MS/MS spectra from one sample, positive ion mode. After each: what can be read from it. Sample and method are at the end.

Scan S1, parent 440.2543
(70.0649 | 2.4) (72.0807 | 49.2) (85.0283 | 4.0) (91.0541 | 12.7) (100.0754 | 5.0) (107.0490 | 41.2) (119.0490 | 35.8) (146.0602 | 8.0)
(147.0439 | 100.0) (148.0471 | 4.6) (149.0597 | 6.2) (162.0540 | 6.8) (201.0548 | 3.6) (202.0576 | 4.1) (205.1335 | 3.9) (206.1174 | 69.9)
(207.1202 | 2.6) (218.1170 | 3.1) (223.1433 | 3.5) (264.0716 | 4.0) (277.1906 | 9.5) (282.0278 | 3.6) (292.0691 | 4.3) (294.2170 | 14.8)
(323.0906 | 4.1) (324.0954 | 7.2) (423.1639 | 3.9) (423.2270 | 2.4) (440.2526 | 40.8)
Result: Ion C25H34N3O4+, likely [M+H]+ of C25H33N3O4; structure open. Class: Cinnamic acids and derivatives. Estimated probability 0.94. CE 27.5.
Peaks:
72.0807: C4H10N+
85.0283: C4H5O2+
91.0541: C7H7+
100.0754: C5H10NO+
107.0490: C7H7O+
119.0490: C8H7O+
146.0602: C9H8NO+
147.0439: C9H7O2+
149.0597: C9H9O2+
162.0540: C9H8NO2+
206.1174: C12H16NO2+
277.1906: C16H25N2O2+
294.2170: C16H28N3O2+
440.2526: C25H34N3O4+ (precursor)
Structure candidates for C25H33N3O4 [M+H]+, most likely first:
O=C(C=Cc1ccc(O)cc1)NCCCCNCCCNC(=O)CCc1ccc(O)cc1 (in silico): 0.10
NCCCCN(CCCNC(=O)CCc1ccc(O)cc1)C(=O)C=Cc1ccc(O)cc1 (in silico): 0.08
other: 0.82

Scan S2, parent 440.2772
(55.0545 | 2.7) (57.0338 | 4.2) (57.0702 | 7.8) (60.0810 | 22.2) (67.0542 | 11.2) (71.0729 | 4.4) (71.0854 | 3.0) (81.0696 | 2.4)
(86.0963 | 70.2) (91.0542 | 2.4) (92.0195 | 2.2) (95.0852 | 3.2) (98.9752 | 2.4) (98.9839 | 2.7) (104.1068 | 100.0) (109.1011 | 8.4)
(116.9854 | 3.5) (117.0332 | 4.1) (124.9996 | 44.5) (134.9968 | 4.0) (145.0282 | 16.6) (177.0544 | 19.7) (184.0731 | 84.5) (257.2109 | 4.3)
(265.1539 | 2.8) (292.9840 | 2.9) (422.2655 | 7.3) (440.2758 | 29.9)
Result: lysophosphatidylcholine; LPC 12:0; C20H42NO7P; [M+H]+. Branching and the place of the chain on the backbone are not determined. CE 27.5.
Peaks:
57.0338: C3H5O+
57.0702: C4H9+
60.0810: C3H10N+
67.0542: C5H7+
86.0963: C5H12N+
104.1068: C5H14NO+
109.1011: C8H13+
117.0332: C8H5O+
124.9996: C2H6O4P+
145.0282: C9H5O2+
177.0544: C10H9O3+
184.0731: C5H15NO4P+
257.2109: C15H29O3+
422.2655: C20H41NO6P+
440.2758: C20H43NO7P+ (precursor)

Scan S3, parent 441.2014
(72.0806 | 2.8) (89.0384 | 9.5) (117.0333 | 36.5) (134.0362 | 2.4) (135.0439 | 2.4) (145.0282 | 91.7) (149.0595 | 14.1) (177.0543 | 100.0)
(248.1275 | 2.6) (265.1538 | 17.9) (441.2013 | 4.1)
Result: Tentative: Diferuloyl putrescine (C24H28N2O6, [M+H]+), COc1cc(C=CC(=O)NCCCCNC(=O)C=Cc2ccc(O)c(OC)c2)ccc1O, or a close isomer. CE 27.5.
Peaks:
117.0333: C8H5O+
145.0282: C9H5O2+
149.0595: C9H9O2+
177.0543: C10H9O3+
248.1275: C14H18NO3+
265.1538: C14H21N2O3+
441.2013: C24H29N2O6+ (precursor)

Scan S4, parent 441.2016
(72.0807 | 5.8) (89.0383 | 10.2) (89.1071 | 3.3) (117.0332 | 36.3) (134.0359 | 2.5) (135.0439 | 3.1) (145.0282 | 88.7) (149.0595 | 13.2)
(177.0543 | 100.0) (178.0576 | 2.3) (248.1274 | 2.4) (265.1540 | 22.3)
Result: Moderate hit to Diferuloyl putrescine, COc1cc(C=CC(=O)NCCCCNC(=O)C=Cc2ccc(O)c(OC)c2)ccc1O; C24H28N2O6 as [M+H]+. The formula is firmer than the structure. CE 27.5.
Peaks:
117.0332: C8H5O+
145.0282: C9H5O2+
149.0595: C9H9O2+
177.0543: C10H9O3+
248.1274: C14H18NO3+
265.1540: C14H21N2O3+

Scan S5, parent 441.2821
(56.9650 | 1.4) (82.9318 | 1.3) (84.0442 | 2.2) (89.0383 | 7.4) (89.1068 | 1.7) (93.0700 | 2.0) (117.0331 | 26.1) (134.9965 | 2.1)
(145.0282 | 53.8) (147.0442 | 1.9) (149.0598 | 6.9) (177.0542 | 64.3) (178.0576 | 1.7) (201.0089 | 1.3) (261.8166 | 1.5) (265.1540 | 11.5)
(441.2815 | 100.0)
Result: No annotation. CE 27.5.

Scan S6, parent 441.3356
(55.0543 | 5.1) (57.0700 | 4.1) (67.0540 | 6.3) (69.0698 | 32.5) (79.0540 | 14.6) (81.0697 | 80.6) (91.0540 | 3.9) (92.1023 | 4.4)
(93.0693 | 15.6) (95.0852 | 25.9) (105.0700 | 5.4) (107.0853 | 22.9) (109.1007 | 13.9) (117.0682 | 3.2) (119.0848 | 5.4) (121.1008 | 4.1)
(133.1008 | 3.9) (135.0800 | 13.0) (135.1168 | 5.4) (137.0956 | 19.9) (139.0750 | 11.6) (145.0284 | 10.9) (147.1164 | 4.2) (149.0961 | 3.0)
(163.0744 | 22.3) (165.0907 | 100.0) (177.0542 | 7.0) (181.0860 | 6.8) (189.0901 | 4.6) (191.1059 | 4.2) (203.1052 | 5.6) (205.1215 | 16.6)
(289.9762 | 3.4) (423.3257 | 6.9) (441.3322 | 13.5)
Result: Ion formula C29H45O3+; adduct and structure open. Estimated probability 1.00. CE 27.5.
Peaks:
55.0543: C4H7+
57.0700: C4H9+
67.0540: C5H7+
69.0698: C5H9+
79.0540: C6H7+
81.0697: C6H9+
93.0693: C7H9+
95.0852: C7H11+
105.0700: C8H9+
107.0853: C8H11+
109.1007: C8H13+
119.0848: C9H11+
121.1008: C9H13+
135.0800: C9H11O+
135.1168: C10H15+
137.0956: C9H13O+
139.0750: C8H11O2+
145.0284: C9H5O2+
147.1164: C11H15+
163.0744: C10H11O2+
165.0907: C10H13O2+
177.0542: C10H9O3+
181.0860: C10H13O3+
189.0901: C12H13O2+
191.1059: C12H15O2+
205.1215: C13H17O2+
423.3257: C29H43O2+
441.3322: C29H45O3+ (precursor)

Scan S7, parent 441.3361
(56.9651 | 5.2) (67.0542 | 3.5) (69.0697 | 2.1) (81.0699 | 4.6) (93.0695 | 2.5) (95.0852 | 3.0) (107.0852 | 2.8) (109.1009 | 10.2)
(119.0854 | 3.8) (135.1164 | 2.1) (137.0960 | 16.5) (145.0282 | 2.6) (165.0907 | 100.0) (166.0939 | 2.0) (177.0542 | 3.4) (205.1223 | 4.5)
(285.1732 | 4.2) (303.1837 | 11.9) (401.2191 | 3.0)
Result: Ion formula C29H45O3+; adduct and structure open. Estimated probability 1.00. CE 27.5.
Peaks:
81.0699: C6H9+
109.1009: C8H13+
137.0960: C9H13O+
165.0907: C10H13O2+
205.1223: C13H17O2+
Structure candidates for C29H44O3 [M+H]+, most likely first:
13'-hydroxy-alpha-tocotrienol, CC(=CCCC(C)=CCCC(C)=CCCC1(C)CCc2c(C)c(O)c(C)c(C)c2O1)CO: 0.23
CC(C)=CCC(=O)C(C)CCCC(C)=CCCC1(C)CCc2c(C)c(O)c(C)c(C)c2O1 (in silico): 0.09
CC(C)=CCCC(C)=CCCC(C)=CCCC1(C)CCc2c(C)c(OO)c(C)c(C)c2O1: 0.04
CC(=CCCC(C)=CCCC(C)CCc1c(C)c(O)c(C)c(C)c1O)CCC=C1COC1: 0.03
other: 0.61

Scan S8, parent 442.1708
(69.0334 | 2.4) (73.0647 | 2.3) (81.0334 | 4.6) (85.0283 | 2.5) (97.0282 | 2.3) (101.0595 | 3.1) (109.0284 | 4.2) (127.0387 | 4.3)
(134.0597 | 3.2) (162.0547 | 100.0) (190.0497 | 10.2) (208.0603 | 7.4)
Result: The ion is best explained as C20H28NO10+. CE 27.5.
Peaks:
81.0334: C5H5O+
109.0284: C6H5O2+
127.0387: C6H7O3+
162.0547: C9H8NO2+
190.0497: C10H8NO3+
208.0603: C10H10NO4+

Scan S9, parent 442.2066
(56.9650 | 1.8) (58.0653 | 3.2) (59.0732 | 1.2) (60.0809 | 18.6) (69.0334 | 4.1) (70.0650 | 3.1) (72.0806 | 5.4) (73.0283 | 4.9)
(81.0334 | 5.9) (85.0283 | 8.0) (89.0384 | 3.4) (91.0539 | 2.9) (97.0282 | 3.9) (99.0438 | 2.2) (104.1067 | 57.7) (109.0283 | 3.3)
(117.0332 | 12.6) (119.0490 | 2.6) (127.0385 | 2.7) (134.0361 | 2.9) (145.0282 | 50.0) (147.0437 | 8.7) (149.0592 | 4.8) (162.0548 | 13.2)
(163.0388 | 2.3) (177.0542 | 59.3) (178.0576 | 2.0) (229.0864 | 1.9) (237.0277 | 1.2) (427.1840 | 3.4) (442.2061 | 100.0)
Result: Ion C21H32NO9+, likely [M]+ of C21H32NO9; structure open. Estimated probability 0.98. CE 27.5.
Peaks:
58.0653: C3H8N+
60.0809: C3H10N+
69.0334: C4H5O+
70.0650: C4H8N+
72.0806: C4H10N+
73.0283: C3H5O2+
81.0334: C5H5O+
85.0283: C4H5O2+
89.0384: C7H5+
91.0539: C7H7+
97.0282: C5H5O2+
104.1067: C5H14NO+
109.0283: C6H5O2+
117.0332: C8H5O+
119.0490: C8H7O+
127.0385: C6H7O3+
145.0282: C9H5O2+
147.0437: C9H7O2+
149.0592: C9H9O2+
162.0548: C9H8NO2+
177.0542: C10H9O3+
442.2061: C21H32NO9+ (precursor)
Structure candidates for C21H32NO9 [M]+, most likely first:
COc1cc(C=CC(=O)OCC2OC(OCC[N+](C)(C)C)C(O)C(O)C2O)ccc1O (in silico): 0.11
other: 0.89

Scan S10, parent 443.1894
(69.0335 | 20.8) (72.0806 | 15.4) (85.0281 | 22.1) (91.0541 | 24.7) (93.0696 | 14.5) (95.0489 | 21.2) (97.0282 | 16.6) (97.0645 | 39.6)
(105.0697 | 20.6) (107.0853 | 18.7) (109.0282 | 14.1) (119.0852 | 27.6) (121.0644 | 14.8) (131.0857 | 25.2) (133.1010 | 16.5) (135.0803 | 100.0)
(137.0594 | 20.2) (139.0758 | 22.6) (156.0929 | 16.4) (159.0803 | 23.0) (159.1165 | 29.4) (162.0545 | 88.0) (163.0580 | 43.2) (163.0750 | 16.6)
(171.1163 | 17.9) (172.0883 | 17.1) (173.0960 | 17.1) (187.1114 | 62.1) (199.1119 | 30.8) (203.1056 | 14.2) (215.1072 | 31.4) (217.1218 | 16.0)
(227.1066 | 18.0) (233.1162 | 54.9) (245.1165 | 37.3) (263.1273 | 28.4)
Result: Ion C21H31O10+, likely [M+H]+ of C21H30O10; structure open. Estimated probability 0.94. CE 27.5.
Peaks:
69.0335: C4H5O+
85.0281: C4H5O2+
91.0541: C7H7+
93.0696: C7H9+
95.0489: C6H7O+
97.0282: C5H5O2+
97.0645: C6H9O+
105.0697: C8H9+
107.0853: C8H11+
109.0282: C6H5O2+
119.0852: C9H11+
121.0644: C8H9O+
131.0857: C10H11+
133.1010: C10H13+
135.0803: C9H11O+
137.0594: C8H9O2+
139.0758: C8H11O2+
156.0929: C12H12+•
159.0803: C11H11O+
159.1165: C12H15+
163.0750: C10H11O2+
171.1163: C13H15+
172.0883: C12H12O+•
173.0960: C12H13O+
187.1114: C13H15O+
199.1119: C14H15O+
203.1056: C13H15O2+
215.1072: C14H15O2+
217.1218: C14H17O2+
227.1066: C15H15O2+
233.1162: C14H17O3+
245.1165: C15H17O3+
263.1273: C15H19O4+
Structure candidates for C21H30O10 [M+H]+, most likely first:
CC(C=CC1(O)C(C)=CC(=O)CC1(C)COC1OC(CO)C(O)C(O)C1O)=CC(=O)O: 0.09
CC(C=CC1(O)C(COC2OC(CO)C(O)C(O)C2O)=CC(=O)CC1(C)C)=CC(=O)O: 0.08
other: 0.83

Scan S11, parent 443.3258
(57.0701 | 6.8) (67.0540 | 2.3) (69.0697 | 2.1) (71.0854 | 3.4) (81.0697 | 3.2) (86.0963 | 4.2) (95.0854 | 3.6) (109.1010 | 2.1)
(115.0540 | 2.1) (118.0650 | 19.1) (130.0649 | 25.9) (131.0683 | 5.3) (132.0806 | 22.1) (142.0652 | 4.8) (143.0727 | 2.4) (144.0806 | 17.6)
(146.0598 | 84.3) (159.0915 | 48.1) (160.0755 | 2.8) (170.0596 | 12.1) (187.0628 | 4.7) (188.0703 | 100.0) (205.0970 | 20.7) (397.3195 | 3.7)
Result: [M+H]+, C27H42N2O3, CCCCCCCCCCCCCCCC(=O)NC(Cc1c[nH]c2ccccc12)C(=O)O, C16:0 N-Acyl Tryptophan [level 2] Chain, branch and double-bond positions are not determined. CE 27.5.
Peaks:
57.0701: C4H9+
67.0540: C5H7+
69.0697: C5H9+
71.0854: C5H11+
81.0697: C6H9+
95.0854: C7H11+
109.1010: C8H13+
115.0540: C9H7+
118.0650: C8H8N+
130.0649: C9H8N+
132.0806: C9H10N+
142.0652: C10H8N+
144.0806: C10H10N+
146.0598: C9H8NO+
159.0915: C10H11N2+
160.0755: C10H10NO+
170.0596: C11H8NO+
188.0703: C11H10NO2+
205.0970: C11H13N2O2+

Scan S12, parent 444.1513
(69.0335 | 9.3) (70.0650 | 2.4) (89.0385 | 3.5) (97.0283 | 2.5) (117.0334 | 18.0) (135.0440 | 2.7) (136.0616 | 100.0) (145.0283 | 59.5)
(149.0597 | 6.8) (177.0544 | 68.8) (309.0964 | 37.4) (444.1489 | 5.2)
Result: Ion C20H22N5O7+, likely [M+H]+ of C20H21N5O7; structure open. Class: Purine nucleosides. Estimated probability 0.98. CE 27.5.
Peaks:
69.0335: C4H5O+
117.0334: C8H5O+
136.0616: C5H6N5+
145.0283: C9H5O2+
149.0597: C9H9O2+
177.0544: C10H9O3+
309.0964: C15H17O7+
444.1489: C20H22N5O7+ (precursor)
Structure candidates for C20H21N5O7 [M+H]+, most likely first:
COc1cc(C=CC(=O)OC2C(CO)OC(n3cnc4c(N)ncnc43)C2O)ccc1O (in silico): 0.07
COc1cc(C=CC(=O)OC2C(O)C(CO)OC2n2cnc3c(N)ncnc32)ccc1O (in silico): 0.06
COc1cc(C=CC(=O)OCC2OC(n3cnc4c(N)ncnc43)C(O)C2O)ccc1O (in silico): 0.06
other: 0.81

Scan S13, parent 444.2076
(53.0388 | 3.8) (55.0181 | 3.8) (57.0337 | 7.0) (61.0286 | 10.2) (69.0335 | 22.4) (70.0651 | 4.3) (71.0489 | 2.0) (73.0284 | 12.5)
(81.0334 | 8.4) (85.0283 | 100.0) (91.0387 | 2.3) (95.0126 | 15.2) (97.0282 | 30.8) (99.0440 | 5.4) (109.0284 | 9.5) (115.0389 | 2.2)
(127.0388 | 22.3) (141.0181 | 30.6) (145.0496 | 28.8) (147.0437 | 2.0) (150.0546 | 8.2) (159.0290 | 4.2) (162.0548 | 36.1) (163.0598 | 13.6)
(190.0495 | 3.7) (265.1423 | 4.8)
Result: Ion formula C17H34NO12+; adduct and structure open. Estimated probability 1.00. CE 27.5.
Peaks:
57.0337: C3H5O+
61.0286: C2H5O2+
69.0335: C4H5O+
73.0284: C3H5O2+
81.0334: C5H5O+
85.0283: C4H5O2+
95.0126: C5H3O2+
97.0282: C5H5O2+
99.0440: C5H7O2+
109.0284: C6H5O2+
127.0388: C6H7O3+
141.0181: C6H5O4+
145.0496: C6H9O4+
150.0546: C8H8NO2+
159.0290: C6H7O5+
162.0548: C9H8NO2+
265.1423: C15H21O4+

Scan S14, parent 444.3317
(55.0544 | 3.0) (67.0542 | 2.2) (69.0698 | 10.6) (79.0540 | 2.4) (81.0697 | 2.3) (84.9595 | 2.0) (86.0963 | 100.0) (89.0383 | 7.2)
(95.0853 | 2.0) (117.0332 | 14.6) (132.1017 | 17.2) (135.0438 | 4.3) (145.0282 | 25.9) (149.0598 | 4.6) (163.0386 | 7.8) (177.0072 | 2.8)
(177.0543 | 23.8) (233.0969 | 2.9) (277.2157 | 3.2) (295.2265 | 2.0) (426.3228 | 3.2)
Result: Best ion formula, uncertain: C24H46NO6+. Class: Carboxylic acids and derivatives. Estimated probability 0.69. CE 27.5.
Peaks:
69.0698: C5H9+
86.0963: C5H12N+
89.0383: C7H5+
117.0332: C8H5O+
132.1017: C6H14NO2+
135.0438: C8H7O2+
145.0282: C9H5O2+
149.0598: C9H9O2+
163.0386: C9H7O3+
177.0543: C10H9O3+

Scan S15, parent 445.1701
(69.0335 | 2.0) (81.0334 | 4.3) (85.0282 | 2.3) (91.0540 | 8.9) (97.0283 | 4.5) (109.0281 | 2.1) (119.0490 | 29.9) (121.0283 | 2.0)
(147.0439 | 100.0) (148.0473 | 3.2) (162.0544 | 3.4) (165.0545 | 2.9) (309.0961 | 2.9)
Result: Ion C20H29O11+, likely [M+H]+ of C20H28O11; structure open. Estimated probability 1.00. CE 27.5.
Peaks:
81.0334: C5H5O+
91.0540: C7H7+
97.0283: C5H5O2+
119.0490: C8H7O+
147.0439: C9H7O2+
Structure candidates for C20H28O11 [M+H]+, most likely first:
CC(O)(CO)C(O)COC1OC(COC(=O)C=Cc2ccc(O)cc2)C(O)C(O)C1O (in silico): 0.15
other: 0.85

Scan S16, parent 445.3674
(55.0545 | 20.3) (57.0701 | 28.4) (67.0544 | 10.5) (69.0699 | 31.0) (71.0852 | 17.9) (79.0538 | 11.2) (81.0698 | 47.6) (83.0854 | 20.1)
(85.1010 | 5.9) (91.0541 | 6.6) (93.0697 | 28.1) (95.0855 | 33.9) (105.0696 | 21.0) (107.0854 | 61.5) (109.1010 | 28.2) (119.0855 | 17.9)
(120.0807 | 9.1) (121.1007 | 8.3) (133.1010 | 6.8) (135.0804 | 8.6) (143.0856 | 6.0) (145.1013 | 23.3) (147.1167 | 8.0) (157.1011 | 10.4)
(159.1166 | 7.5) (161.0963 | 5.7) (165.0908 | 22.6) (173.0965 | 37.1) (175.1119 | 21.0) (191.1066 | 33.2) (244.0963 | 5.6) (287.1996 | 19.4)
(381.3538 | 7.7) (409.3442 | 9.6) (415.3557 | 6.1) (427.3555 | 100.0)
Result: Ion C29H49O3+, likely [M+H]+ of C29H48O3; structure open. Estimated probability 0.84. CE 27.5.
Peaks:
55.0545: C4H7+
57.0701: C4H9+
67.0544: C5H7+
69.0699: C5H9+
71.0852: C5H11+
79.0538: C6H7+
81.0698: C6H9+
83.0854: C6H11+
85.1010: C6H13+
91.0541: C7H7+
93.0697: C7H9+
95.0855: C7H11+
105.0696: C8H9+
107.0854: C8H11+
109.1010: C8H13+
119.0855: C9H11+
121.1007: C9H13+
133.1010: C10H13+
135.0804: C9H11O+
143.0856: C11H11+
145.1013: C11H13+
147.1167: C11H15+
157.1011: C12H13+
159.1166: C12H15+
161.0963: C11H13O+
165.0908: C10H13O2+
173.0965: C12H13O+
175.1119: C12H15O+
191.1066: C12H15O2+
287.1996: C19H27O2+
415.3557: C28H47O2+
427.3555: C29H47O2+

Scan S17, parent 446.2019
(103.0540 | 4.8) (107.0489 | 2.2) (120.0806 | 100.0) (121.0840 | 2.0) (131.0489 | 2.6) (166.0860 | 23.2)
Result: The ion is best explained as C20H32NO10+. CE 27.5.
Peaks:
103.0540: C8H7+
166.0860: C9H12NO2+

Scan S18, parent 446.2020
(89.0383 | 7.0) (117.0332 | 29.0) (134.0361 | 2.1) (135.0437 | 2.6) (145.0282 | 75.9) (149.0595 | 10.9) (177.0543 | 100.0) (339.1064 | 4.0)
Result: Ion C20H32NO10+, likely [M+NH4]+ of C20H28O10; structure open. Estimated probability 0.99. CE 27.5.
Peaks:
89.0383: C7H5+
117.0332: C8H5O+
145.0282: C9H5O2+
149.0595: C9H9O2+
177.0543: C10H9O3+
Structure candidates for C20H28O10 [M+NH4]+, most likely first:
COc1cc(C=CC(=O)OCC2OC(OC(C)C(C)O)C(O)C(O)C2O)ccc1O (in silico): 0.11
other: 0.89

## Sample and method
Species named by the depositors: Zea mays
Acquired on: Q Exactive
Project: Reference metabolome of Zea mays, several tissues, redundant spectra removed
